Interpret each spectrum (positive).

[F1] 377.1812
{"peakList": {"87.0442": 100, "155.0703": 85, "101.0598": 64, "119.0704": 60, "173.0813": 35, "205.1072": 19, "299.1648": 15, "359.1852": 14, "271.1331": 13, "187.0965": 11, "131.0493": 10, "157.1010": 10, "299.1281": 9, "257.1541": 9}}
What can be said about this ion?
Likely formula C17H28O9 ([M+H]+, ion C17H29O9+). Likely class: Carboxylic acids and derivatives. Estimated probability 0.96. RT 7.5 min.
Peak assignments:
- 205.1072 C9H17O5+ loss of C8H12O4
- 187.0965 C9H15O4+ loss of C8H14O5
- 173.0813 C8H13O4+
- 157.1010 C12H13+
- 155.0703 C8H11O3+
- 131.0493 C9H7O+
- 119.0704 C5H11O3+
- 101.0598 C5H9O2+
- 87.0442 C4H7O2+

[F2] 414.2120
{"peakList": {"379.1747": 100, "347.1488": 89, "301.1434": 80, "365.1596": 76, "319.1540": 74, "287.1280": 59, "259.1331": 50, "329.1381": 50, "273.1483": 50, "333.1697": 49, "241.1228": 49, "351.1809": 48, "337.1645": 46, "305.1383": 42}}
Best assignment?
Likely formula C20H28O8 ([M+NH4]+, ion C20H32NO8+). Estimated probability 0.97. RT 7.4 min.
Peak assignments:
- 379.1747 C20H27O7+ loss of H2O + NH3
- 365.1596 C19H25O7+ loss of CH7NO
- 351.1809 C19H27O6+ loss of CH5NO2
- 347.1488 C19H23O6+ loss of CH9NO2
- 337.1645 C18H25O6+ loss of C2H7NO2
- 333.1697 C19H25O5+ loss of CH7NO3
- 329.1381 C19H21O5+ loss of CH11NO3
- 319.1540 C18H23O5+ loss of C2H9NO3
- 305.1383 C17H21O5+ loss of C3H11NO3
- 301.1434 C18H21O4+ loss of C2H11NO4
- 287.1280 C17H19O4+ loss of C3H13NO4
- 273.1483 C17H21O3+ loss of C3H11NO5

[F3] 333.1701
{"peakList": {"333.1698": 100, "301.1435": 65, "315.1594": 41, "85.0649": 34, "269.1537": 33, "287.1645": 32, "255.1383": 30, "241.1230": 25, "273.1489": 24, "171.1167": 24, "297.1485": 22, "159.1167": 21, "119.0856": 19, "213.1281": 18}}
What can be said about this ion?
The ion is C19H25O5+. Estimated probability 0.99. RT 7.0 min.
Peak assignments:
- 333.1698 precursor
- 315.1594 C19H23O4+ loss of H2O
- 301.1435 C18H21O4+ loss of CH4O
- 297.1485 C19H21O3+ loss of 2 H2O
- 287.1645 C18H23O3+ loss of CH2O2
- 273.1489 C17H21O3+ loss of C2H4O2
- 269.1537 C18H21O2+ loss of CH2O2 + H2O
- 255.1383 C17H19O2+ loss of C2H6O3
- 241.1230 C16H17O2+ loss of C3H8O3
- 213.1281 C15H17O+ loss of C4H8O4
- 171.1167 C13H15+ loss of C6H10O5
- 159.1167 C12H15+ loss of C7H10O5
- 119.0856 C9H11+
- 85.0649 C5H9O+

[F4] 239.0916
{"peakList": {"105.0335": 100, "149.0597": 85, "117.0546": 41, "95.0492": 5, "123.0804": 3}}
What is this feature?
Likely formula C12H14O5 ([M+H]+, ion C12H15O5+). Estimated probability 0.99. RT 7.6 min.
Peak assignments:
- 149.0597 C9H9O2+ loss of C3H6O3
- 117.0546 C5H9O3+ loss of C7H6O2
- 105.0335 C7H5O+ loss of C5H10O4
- 95.0492 C6H7O+ loss of C6H8O4

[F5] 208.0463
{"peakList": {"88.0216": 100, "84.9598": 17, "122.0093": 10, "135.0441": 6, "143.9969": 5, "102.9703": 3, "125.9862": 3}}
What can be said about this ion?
Likely formula C7H13NO2S2 ([M+H]+, ion C7H14NO2S2+). Estimated probability 0.97. RT 7.6 min.
Candidates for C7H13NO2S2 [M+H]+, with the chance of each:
- methyl 3-(dimethylcarbamothioylsulfanyl)propanoate, COC(=O)CCSC(=S)N(C)C, p=0.28
- CC(CC(=O)O)SC(=S)N(C)C (in silico), p=0.07
- other, p=0.65
Peak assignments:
- 122.0093 C3H8NS2+ loss of C4H6O2
- 88.0216 C3H6NS+ loss of C4H8O2S

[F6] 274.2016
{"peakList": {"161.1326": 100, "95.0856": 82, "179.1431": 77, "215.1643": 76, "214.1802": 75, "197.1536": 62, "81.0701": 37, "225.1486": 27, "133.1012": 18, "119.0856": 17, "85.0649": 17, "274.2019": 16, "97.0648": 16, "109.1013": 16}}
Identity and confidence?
The ion is C14H28NO4+. Estimated probability 1.00. RT 7.1 min.
Peak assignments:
- 274.2019 precursor
- 225.1486 C13H21O3+ loss of CH7NO
- 215.1643 C12H23O3+ loss of C2H5NO
- 214.1802 C12H24NO2+ loss of C2H4O2
- 197.1536 C12H21O2+ loss of C2H7NO2
- 179.1431 C12H19O+ loss of C2H9NO3
- 161.1326 C12H17+ loss of C2H11NO4
- 133.1012 C10H13+ loss of C4H15NO4
- 119.0856 C9H11+ loss of C5H17NO4
- 109.1013 C8H13+ loss of C6H15NO4
- 97.0648 C6H9O+ loss of C8H19NO3
- 95.0856 C7H11+ loss of C7H17NO4
- 85.0649 C5H9O+ loss of C9H19NO3
- 81.0701 C6H9+ loss of C8H19NO4

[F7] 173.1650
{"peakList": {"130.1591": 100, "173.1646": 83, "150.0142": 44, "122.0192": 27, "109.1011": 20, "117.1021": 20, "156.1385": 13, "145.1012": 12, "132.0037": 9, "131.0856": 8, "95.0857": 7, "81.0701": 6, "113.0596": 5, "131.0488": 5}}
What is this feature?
Likely formula C9H20N2O ([M+H]+, ion C9H21N2O+). Likely class: Organic carbonic acids and derivatives. Estimated probability 0.98. RT 7.2 min.
Candidates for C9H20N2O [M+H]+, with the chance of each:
- 1,1-dibutylurea, CCCCN(CCCC)C(N)=O, p=0.37
- other, p=0.63
Peak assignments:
- 173.1646 precursor
- 156.1385 C9H18NO+ loss of NH3
- 130.1591 C8H20N+ loss of HNCO
- 117.1021 C5H13N2O+ loss of C4H8
- 109.1011 C8H13+ loss of CH8N2O
- 95.0857 C7H11+ loss of C2H10N2O
- 81.0701 C6H9+ loss of C3H12N2O

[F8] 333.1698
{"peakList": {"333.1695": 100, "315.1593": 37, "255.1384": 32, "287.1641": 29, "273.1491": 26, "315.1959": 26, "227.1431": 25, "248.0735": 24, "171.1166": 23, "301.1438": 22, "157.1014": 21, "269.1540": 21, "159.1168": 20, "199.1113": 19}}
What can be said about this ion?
The ion is C19H25O5+. Estimated probability 1.00. RT 7.8 min.
Peak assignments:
- 333.1695 precursor
- 315.1593 C19H23O4+ loss of H2O
- 301.1438 C18H21O4+ loss of CH4O
- 287.1641 C18H23O3+ loss of CH2O2
- 273.1491 C17H21O3+ loss of C2H4O2
- 269.1540 C18H21O2+ loss of CH2O2 + H2O
- 255.1384 C17H19O2+ loss of C2H6O3
- 227.1431 C16H19O+ loss of C3H6O4
- 199.1113 C14H15O+ loss of C5H10O4
- 171.1166 C13H15+ loss of C6H10O5
- 159.1168 C12H15+ loss of C7H10O5
- 157.1014 C12H13+ loss of C7H12O5

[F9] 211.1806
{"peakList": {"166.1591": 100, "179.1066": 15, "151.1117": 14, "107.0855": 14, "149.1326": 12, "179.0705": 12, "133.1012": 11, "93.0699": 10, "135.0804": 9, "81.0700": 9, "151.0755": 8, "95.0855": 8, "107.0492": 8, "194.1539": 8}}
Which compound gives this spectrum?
The ion is C12H23N2O+. Estimated probability 1.00. RT 7.4 min.
Peak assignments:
- 194.1539 C12H20NO+ loss of NH3
- 166.1591 C11H20N+ loss of CH3NO
- 151.1117 C10H15O+ loss of C2H8N2
- 149.1326 C11H17+ loss of CH6N2O
- 133.1012 C10H13+ loss of C2H10N2O
- 107.0855 C8H11+ loss of C4H12N2O
- 107.0492 C7H7O+ loss of C5H16N2
- 95.0855 C7H11+ loss of C5H12N2O
- 93.0699 C7H9+ loss of C5H14N2O
- 81.0700 C6H9+ loss of C6H14N2O

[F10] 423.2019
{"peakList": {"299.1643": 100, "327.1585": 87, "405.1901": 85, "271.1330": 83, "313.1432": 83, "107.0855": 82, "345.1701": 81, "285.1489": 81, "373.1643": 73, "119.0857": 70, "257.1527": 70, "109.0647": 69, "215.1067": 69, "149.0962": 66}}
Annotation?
Likely formula C22H30O8 ([M+H]+, ion C22H31O8+). Likely class: Prenol lipids. Estimated probability 0.92. RT 7.7 min.
Peak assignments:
- 405.1901 C22H29O7+ loss of H2O
- 373.1643 C21H25O6+ loss of CH6O2
- 345.1701 C20H25O5+ loss of C2H6O3
- 327.1585 C20H23O4+ loss of C2H8O4
- 313.1432 C19H21O4+ loss of C3H10O4
- 299.1643 C19H23O3+ loss of C3H8O5
- 285.1489 C18H21O3+ loss of C4H10O5
- 271.1330 C17H19O3+ loss of C5H12O5
- 257.1527 C17H21O2+ loss of C5H10O6
- 215.1067 C14H15O2+
- 149.0962 C10H13O+
- 119.0857 C9H11+
- 109.0647 C7H9O+
- 107.0855 C8H11+

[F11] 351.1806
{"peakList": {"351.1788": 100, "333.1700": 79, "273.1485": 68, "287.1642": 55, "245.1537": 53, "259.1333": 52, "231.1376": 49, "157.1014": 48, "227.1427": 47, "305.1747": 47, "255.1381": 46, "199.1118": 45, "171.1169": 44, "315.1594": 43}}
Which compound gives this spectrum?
Likely formula C19H26O6 ([M+H]+, ion C19H27O6+). Estimated probability 0.88. RT 7.5 min.
Peak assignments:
- 351.1788 precursor
- 333.1700 C19H25O5+ loss of H2O
- 315.1594 C19H23O4+ loss of 2 H2O
- 305.1747 C18H25O4+ loss of CH2O2
- 287.1642 C18H23O3+ loss of CH2O2 + H2O
- 273.1485 C17H21O3+ loss of C2H6O3
- 259.1333 C16H19O3+ loss of C3H8O3
- 255.1381 C17H19O2+ loss of C2H8O4
- 245.1537 C16H21O2+ loss of C3H6O4
- 231.1376 C15H19O2+ loss of C4H8O4
- 227.1427 C16H19O+ loss of C3H8O5
- 199.1118 C14H15O+ loss of C5H12O5
- 171.1169 C13H15+ loss of C6H12O6
- 157.1014 C12H13+ loss of C7H14O6

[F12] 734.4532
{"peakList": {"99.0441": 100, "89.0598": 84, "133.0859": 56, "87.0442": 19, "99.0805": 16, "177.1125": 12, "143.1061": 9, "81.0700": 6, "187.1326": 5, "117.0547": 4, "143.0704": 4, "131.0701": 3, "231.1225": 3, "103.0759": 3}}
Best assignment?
Likely formula C33H64O16 ([M+NH4]+, ion C33H68NO16+). Estimated probability 0.96. RT 7.0 min.
Peak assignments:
- 187.1326 C10H19O3+
- 177.1125 C8H17O4+
- 143.1061 C8H15O2+
- 133.0859 C6H13O3+
- 99.0805 C6H11O+
- 99.0441 C5H7O2+
- 89.0598 C4H9O2+
- 87.0442 C4H7O2+
- 81.0700 C6H9+

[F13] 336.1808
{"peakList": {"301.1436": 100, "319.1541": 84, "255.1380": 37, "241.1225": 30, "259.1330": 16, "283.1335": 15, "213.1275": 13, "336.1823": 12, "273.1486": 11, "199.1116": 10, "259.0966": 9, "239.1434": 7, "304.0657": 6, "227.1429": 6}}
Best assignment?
Likely formula C18H22O5 ([M+NH4]+, ion C18H26NO5+). Estimated probability 0.98. RT 7.0 min.
Peak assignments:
- 336.1823 precursor
- 319.1541 C18H23O5+ loss of NH3
- 301.1436 C18H21O4+ loss of H2O + NH3
- 283.1335 C18H19O3+ loss of 2 H2O + NH3
- 273.1486 C17H21O3+ loss of CH5NO2
- 259.1330 C16H19O3+ loss of C2H7NO2
- 259.0966 C15H15O4+ loss of C3H11NO
- 255.1380 C17H19O2+ loss of CH7NO3
- 241.1225 C16H17O2+ loss of C2H9NO3
- 239.1434 C17H19O+ loss of CH7NO4
- 227.1429 C16H19O+ loss of C2H7NO4
- 213.1275 C15H17O+ loss of C3H9NO4
- 199.1116 C14H15O+ loss of C4H11NO4

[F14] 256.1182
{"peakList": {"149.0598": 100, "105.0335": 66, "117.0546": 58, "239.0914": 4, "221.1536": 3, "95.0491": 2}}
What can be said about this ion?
The ion is C12H18NO5+. Likely class: Benzene and substituted derivatives. Estimated probability 1.00. RT 7.7 min.
Peak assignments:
- 149.0598 C9H9O2+ loss of C3H9NO3
- 117.0546 C5H9O3+ loss of C7H9NO2
- 105.0335 C7H5O+ loss of C5H13NO4

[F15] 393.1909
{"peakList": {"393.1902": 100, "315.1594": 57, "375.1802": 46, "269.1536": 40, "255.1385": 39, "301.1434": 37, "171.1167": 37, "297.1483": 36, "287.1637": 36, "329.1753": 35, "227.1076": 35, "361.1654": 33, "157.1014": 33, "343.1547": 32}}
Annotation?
Likely formula C21H28O7 ([M+H]+, ion C21H29O7+). Estimated probability 0.74. RT 7.6 min.
Peak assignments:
- 393.1902 precursor
- 375.1802 C21H27O6+ loss of H2O
- 361.1654 C20H25O6+ loss of CH4O
- 343.1547 C20H23O5+ loss of CH6O2
- 329.1753 C20H25O4+ loss of CH2O2 + H2O
- 315.1594 C19H23O4+ loss of C2H6O3
- 301.1434 C18H21O4+ loss of C3H8O3
- 297.1483 C19H21O3+ loss of C2H8O4
- 287.1637 C18H23O3+ loss of C3H6O4
- 269.1536 C18H21O2+ loss of C3H8O5
- 255.1385 C17H19O2+ loss of C4H10O5
- 227.1076 C15H15O2+ loss of C6H14O5
- 171.1167 C13H15+
- 157.1014 C12H13+

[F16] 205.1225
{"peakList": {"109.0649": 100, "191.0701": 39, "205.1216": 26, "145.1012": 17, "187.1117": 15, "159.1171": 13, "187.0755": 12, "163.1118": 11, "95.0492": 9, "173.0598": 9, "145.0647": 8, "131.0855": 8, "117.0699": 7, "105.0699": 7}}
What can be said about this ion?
The ion is C13H17O2+. Estimated probability 1.00. RT 7.1 min.
Peak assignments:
- 205.1216 precursor
- 187.1117 C13H15O+ loss of H2O
- 163.1118 C11H15O+ loss of C2H2O
- 159.1171 C12H15+ loss of CH2O2
- 145.1012 C11H13+ loss of C2H4O2
- 145.0647 C10H9O+ loss of C3H8O
- 131.0855 C10H11+ loss of C3H6O2
- 117.0699 C9H9+ loss of C4H8O2
- 109.0649 C7H9O+ loss of C6H8O
- 105.0699 C8H9+ loss of C5H8O2
- 95.0492 C6H7O+ loss of C7H10O

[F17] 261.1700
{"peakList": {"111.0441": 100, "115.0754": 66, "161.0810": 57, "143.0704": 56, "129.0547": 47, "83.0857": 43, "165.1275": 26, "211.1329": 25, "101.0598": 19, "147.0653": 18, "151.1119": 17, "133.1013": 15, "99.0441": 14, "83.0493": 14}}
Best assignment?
Likely formula C13H24O5 ([M+H]+, ion C13H25O5+). Estimated probability 0.97. RT 7.2 min.
Candidates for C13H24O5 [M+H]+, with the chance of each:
- 6-O-(6-hydroxyhexyl) 1-O-methyl hexanedioate, COC(=O)CCCCC(=O)OCCCCCCO, p=0.10
- other, p=0.90
Peak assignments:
- 211.1329 C12H19O3+ loss of CH6O2
- 165.1275 C11H17O+ loss of C2H8O4
- 161.0810 C7H13O4+ loss of C6H12O
- 151.1119 C10H15O+ loss of C3H10O4
- 147.0653 C6H11O4+ loss of C7H14O
- 143.0704 C7H11O3+ loss of C6H14O2
- 133.1013 C10H13+ loss of C3H12O5
- 129.0547 C6H9O3+ loss of C7H16O2
- 115.0754 C6H11O2+ loss of C7H14O3
- 111.0441 C6H7O2+ loss of C7H18O3
- 101.0598 C5H9O2+ loss of C8H16O3
- 99.0441 C5H7O2+ loss of C8H18O3
- 83.0857 C6H11+ loss of C7H14O5
- 83.0493 C5H7O+ loss of C8H18O4

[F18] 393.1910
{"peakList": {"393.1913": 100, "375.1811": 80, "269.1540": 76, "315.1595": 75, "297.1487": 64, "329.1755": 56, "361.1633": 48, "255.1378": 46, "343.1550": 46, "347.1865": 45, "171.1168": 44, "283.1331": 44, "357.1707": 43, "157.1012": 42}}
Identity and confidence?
Likely formula C21H28O7 ([M+H]+, ion C21H29O7+). Estimated probability 0.88. RT 7.1 min.
Peak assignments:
- 393.1913 precursor
- 375.1811 C21H27O6+ loss of H2O
- 361.1633 C20H25O6+ loss of CH4O
- 357.1707 C21H25O5+ loss of 2 H2O
- 347.1865 C20H27O5+ loss of CH2O2
- 343.1550 C20H23O5+ loss of CH6O2
- 329.1755 C20H25O4+ loss of CH2O2 + H2O
- 315.1595 C19H23O4+ loss of C2H6O3
- 297.1487 C19H21O3+ loss of C2H8O4
- 283.1331 C18H19O3+ loss of C3H10O4
- 269.1540 C18H21O2+ loss of C3H8O5
- 255.1378 C17H19O2+ loss of C4H10O5
- 171.1168 C13H15+
- 157.1012 C12H13+

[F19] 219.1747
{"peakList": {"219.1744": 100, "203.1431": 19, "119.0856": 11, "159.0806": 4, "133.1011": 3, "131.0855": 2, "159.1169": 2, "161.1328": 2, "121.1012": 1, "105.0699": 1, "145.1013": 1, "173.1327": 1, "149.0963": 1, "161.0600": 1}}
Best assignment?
The ion is C15H23O+. Likely class: Benzene and substituted derivatives. Estimated probability 1.00. RT 7.3 min.
Peak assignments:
- 219.1744 precursor
- 203.1431 C14H19O+ loss of CH4
- 173.1327 C13H17+ loss of C2H6O
- 161.1328 C12H17+ loss of C3H6O
- 159.1169 C12H15+ loss of C3H8O
- 149.0963 C10H13O+ loss of C5H10
- 145.1013 C11H13+ loss of C4H10O
- 133.1011 C10H13+ loss of C5H10O
- 131.0855 C10H11+ loss of C5H12O
- 121.1012 C9H13+ loss of C6H10O
- 119.0856 C9H11+ loss of C6H12O
- 105.0699 C8H9+ loss of C7H14O

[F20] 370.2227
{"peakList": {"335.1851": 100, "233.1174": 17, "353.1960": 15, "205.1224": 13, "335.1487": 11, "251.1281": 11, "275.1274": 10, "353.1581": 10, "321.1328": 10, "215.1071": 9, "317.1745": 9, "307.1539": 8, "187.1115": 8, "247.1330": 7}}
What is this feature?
Likely formula C19H28O6 ([M+NH4]+, ion C19H32NO6+). Estimated probability 0.98. RT 7.5 min.
Peak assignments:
- 353.1960 C19H29O6+ loss of NH3
- 335.1851 C19H27O5+ loss of H2O + NH3
- 317.1745 C19H25O4+ loss of 2 H2O + NH3
- 307.1539 C17H23O5+ loss of C2H9NO
- 275.1274 C16H19O4+ loss of C3H13NO2
- 251.1281 C14H19O4+ loss of C5H13NO2
- 205.1224 C13H17O2+ loss of C6H15NO4
- 187.1115 C13H15O+ loss of C6H17NO5

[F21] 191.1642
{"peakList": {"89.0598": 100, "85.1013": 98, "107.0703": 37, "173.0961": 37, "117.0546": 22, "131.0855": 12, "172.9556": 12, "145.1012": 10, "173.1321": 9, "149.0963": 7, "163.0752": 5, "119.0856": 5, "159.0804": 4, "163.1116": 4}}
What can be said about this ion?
Likely formula C10H22O3 ([M+H]+, ion C10H23O3+). Likely class: Organooxygen compounds. Estimated probability 0.97. RT 7.5 min.
Candidates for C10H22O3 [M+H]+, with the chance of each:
- 2-[2-(Hexyloxy)ethoxy]ethanol, CCCCCCOCCOCCO, p=0.28
- 2-[2-(3-methylpentoxy)ethoxy]ethanol, CCC(C)CCOCCOCCO, p=0.04
- other, p=0.68
Peak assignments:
- 107.0703 C4H11O3+ loss of C6H12
- 89.0598 C4H9O2+ loss of C6H14O
- 85.1013 C6H13+ loss of C4H10O3

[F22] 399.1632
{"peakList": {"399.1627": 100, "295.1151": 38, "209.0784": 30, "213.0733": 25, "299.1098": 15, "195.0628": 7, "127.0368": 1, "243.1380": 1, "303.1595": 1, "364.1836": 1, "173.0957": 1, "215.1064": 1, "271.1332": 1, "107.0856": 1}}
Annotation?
Likely formula C17H28O9 ([M+Na]+, ion C17H28NaO9+). Likely class: Carboxylic acids and derivatives. Estimated probability 0.98. RT 7.5 min.
Candidates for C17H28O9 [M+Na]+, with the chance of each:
- COC(=O)CC(C)OC(=O)CC(C)OC(=O)CC(C)OC(=O)CC(C)O (in silico), p=0.20
- other, p=0.80
Peak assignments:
- 399.1627 precursor
- 299.1098 C12H20NaO7+ loss of C5H8O2
- 295.1151 C13H20NaO6+ loss of C4H8O3
- 213.0733 C8H14NaO5+ loss of C9H14O4
- 209.0784 C9H14NaO4+ loss of C8H14O5
- 195.0628 C8H12NaO4+

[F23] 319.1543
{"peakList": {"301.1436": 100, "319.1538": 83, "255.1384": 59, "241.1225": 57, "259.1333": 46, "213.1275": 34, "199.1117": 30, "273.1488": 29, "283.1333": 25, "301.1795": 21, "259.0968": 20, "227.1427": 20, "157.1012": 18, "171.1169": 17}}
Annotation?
The ion is C18H23O5+. Estimated probability 1.00. RT 7.0 min.
Peak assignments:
- 319.1538 precursor
- 301.1436 C18H21O4+ loss of H2O
- 283.1333 C18H19O3+ loss of 2 H2O
- 273.1488 C17H21O3+ loss of CH2O2
- 259.1333 C16H19O3+ loss of C2H4O2
- 259.0968 C15H15O4+ loss of C3H8O
- 255.1384 C17H19O2+ loss of CH2O2 + H2O
- 241.1225 C16H17O2+ loss of C2H6O3
- 227.1427 C16H19O+ loss of C2H4O4
- 213.1275 C15H17O+ loss of C3H6O4
- 199.1117 C14H15O+ loss of C4H8O4
- 171.1169 C13H15+ loss of C5H8O5
- 157.1012 C12H13+ loss of C6H10O5

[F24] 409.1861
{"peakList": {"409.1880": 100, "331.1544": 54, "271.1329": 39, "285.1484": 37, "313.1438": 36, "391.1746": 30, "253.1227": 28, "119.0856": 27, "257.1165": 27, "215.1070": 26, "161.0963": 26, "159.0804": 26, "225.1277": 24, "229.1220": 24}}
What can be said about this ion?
The ion is C21H29O8+. Estimated probability 1.00. RT 7.8 min.
Peak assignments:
- 409.1880 precursor
- 391.1746 C21H27O7+ loss of H2O
- 331.1544 C19H23O5+ loss of C2H6O3
- 313.1438 C19H21O4+ loss of C2H8O4
- 285.1484 C18H21O3+ loss of C3H8O5
- 271.1329 C17H19O3+ loss of C4H10O5
- 257.1165 C16H17O3+ loss of C5H12O5
- 229.1220 C15H17O2+ loss of C6H12O6
- 225.1277 C16H17O+ loss of C5H12O7
- 215.1070 C14H15O2+ loss of C7H14O6
- 161.0963 C11H13O+
- 159.0804 C11H11O+
- 119.0856 C9H11+

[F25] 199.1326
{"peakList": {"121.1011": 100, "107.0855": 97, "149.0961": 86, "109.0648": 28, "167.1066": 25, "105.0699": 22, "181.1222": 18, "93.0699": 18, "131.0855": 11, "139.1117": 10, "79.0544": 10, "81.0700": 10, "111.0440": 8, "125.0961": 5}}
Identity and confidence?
Likely formula C11H18O3 ([M+H]+, ion C11H19O3+). Estimated probability 0.86. RT 7.8 min.
Peak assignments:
- 181.1222 C11H17O2+ loss of H2O
- 167.1066 C10H15O2+ loss of CH4O
- 149.0961 C10H13O+ loss of CH6O2
- 139.1117 C9H15O+ loss of C2H4O2
- 131.0855 C10H11+ loss of CH8O3
- 125.0961 C8H13O+ loss of C3H6O2
- 121.1011 C9H13+ loss of C2H6O3
- 111.0440 C6H7O2+ loss of C5H12O
- 109.0648 C7H9O+ loss of C4H10O2
- 107.0855 C8H11+ loss of C3H8O3
- 105.0699 C8H9+ loss of C3H10O3
- 93.0699 C7H9+ loss of C4H10O3
- 81.0700 C6H9+ loss of C5H10O3
- 79.0544 C6H7+ loss of C5H12O3

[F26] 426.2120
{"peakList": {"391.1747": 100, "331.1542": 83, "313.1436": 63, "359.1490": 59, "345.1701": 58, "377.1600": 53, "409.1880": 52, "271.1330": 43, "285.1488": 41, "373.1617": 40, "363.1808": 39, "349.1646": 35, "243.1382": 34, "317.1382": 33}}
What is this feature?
The ion is C21H32NO8+. Estimated probability 1.00. RT 7.1 min.
Peak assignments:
- 391.1747 C21H27O7+ loss of H2O + NH3
- 377.1600 C20H25O7+ loss of CH7NO
- 363.1808 C20H27O6+ loss of CH5NO2
- 359.1490 C20H23O6+ loss of CH9NO2
- 349.1646 C19H25O6+ loss of C2H7NO2
- 345.1701 C20H25O5+ loss of CH7NO3
- 331.1542 C19H23O5+ loss of C2H9NO3
- 317.1382 C18H21O5+ loss of C3H11NO3
- 313.1436 C19H21O4+ loss of C2H11NO4
- 285.1488 C18H21O3+ loss of C3H11NO5
- 243.1382 C16H19O2+ loss of C5H13NO6

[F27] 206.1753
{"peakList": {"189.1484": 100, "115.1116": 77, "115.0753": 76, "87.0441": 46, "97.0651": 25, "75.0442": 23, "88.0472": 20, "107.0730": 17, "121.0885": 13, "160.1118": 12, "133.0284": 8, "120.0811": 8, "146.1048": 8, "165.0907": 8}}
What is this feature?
Likely formula C10H20O3 ([M+NH4]+, ion C10H24NO3+). Estimated probability 0.93. RT 7.4 min.
Peak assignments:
- 189.1484 C10H21O3+ loss of NH3
- 115.1116 C7H15O+ loss of C3H9NO2
- 97.0651 C6H9O+ loss of C4H15NO2
- 87.0441 C4H7O2+ loss of C6H17NO
- 75.0442 C3H7O2+ loss of C7H17NO

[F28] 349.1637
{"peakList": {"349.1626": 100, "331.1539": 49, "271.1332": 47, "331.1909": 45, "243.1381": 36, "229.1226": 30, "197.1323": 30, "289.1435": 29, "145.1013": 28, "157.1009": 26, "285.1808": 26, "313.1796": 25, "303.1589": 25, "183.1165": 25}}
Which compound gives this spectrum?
The ion is C19H25O6+. Estimated probability 1.00. RT 7.9 min.
Peak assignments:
- 349.1626 precursor
- 331.1539 C19H23O5+ loss of H2O
- 303.1589 C18H23O4+ loss of CH2O2
- 289.1435 C17H21O4+ loss of C2H4O2
- 271.1332 C17H19O3+ loss of C2H6O3
- 243.1381 C16H19O2+ loss of C3H6O4
- 229.1226 C15H17O2+ loss of C4H8O4
- 197.1323 C15H17+ loss of C4H8O6
- 183.1165 C14H15+ loss of C5H10O6
- 157.1009 C12H13+ loss of C7H12O6
- 145.1013 C11H13+

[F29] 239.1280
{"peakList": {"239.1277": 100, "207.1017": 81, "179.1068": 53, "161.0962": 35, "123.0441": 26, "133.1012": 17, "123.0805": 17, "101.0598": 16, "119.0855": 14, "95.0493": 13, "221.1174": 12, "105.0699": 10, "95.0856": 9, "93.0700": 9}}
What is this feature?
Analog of Methyl jasmonate (CCC=CCC1C(=O)CCC1CC(=O)OC); mass difference +13.9793, +O -H2. 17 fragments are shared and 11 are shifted. So [M+H]+ of C13H18O4. The formula is firmer than the structure. RT 7.0 min.
Peak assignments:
- 239.1277 precursor
- 221.1174 C13H17O3+ loss of H2O
- 207.1017 C12H15O3+ loss of CH4O
- 179.1068 C11H15O2+ loss of C2H4O2
- 161.0962 C11H13O+ loss of C2H6O3
- 133.1012 C10H13+ loss of C3H6O4
- 123.0805 C8H11O+ loss of C5H8O3
- 123.0441 C7H7O2+ loss of C6H12O2
- 119.0855 C9H11+ loss of C4H8O4
- 105.0699 C8H9+ loss of C5H10O4
- 95.0856 C7H11+ loss of C6H8O4
- 95.0493 C6H7O+ loss of C7H12O3
- 93.0700 C7H9+ loss of C6H10O4

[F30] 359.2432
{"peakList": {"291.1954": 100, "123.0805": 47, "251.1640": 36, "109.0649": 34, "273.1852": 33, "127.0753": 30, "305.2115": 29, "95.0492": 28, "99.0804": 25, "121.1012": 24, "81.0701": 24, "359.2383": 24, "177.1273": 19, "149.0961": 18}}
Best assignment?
Likely formula C19H34O6 ([M+H]+, ion C19H35O6+). Likely class: Fatty Acyls. Estimated probability 0.97. RT 7.6 min.
Peak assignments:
- 305.2115 C19H29O3+ loss of 3 H2O
- 291.1954 C18H27O3+ loss of CH8O3
- 273.1852 C18H25O2+ loss of CH10O4
- 177.1273 C12H17O+ loss of C7H18O5
- 149.0961 C10H13O+
- 127.0753 C7H11O2+
- 123.0805 C8H11O+
- 121.1012 C9H13+
- 109.0649 C7H9O+
- 99.0804 C6H11O+
- 95.0492 C6H7O+
- 81.0701 C6H9+

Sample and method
Source given for the study: environmental samples
Acquired on: Q Exactive
Preparation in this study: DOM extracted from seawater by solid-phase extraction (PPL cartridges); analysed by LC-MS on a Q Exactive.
Sample: material: coral reef seawater dissolved organic matter; setting: coral reef; method: Q Exactive LC-MS; extract: solid-phase extraction (PPL)
Dataset: DOM - Curacao Coral Reef
MassIVE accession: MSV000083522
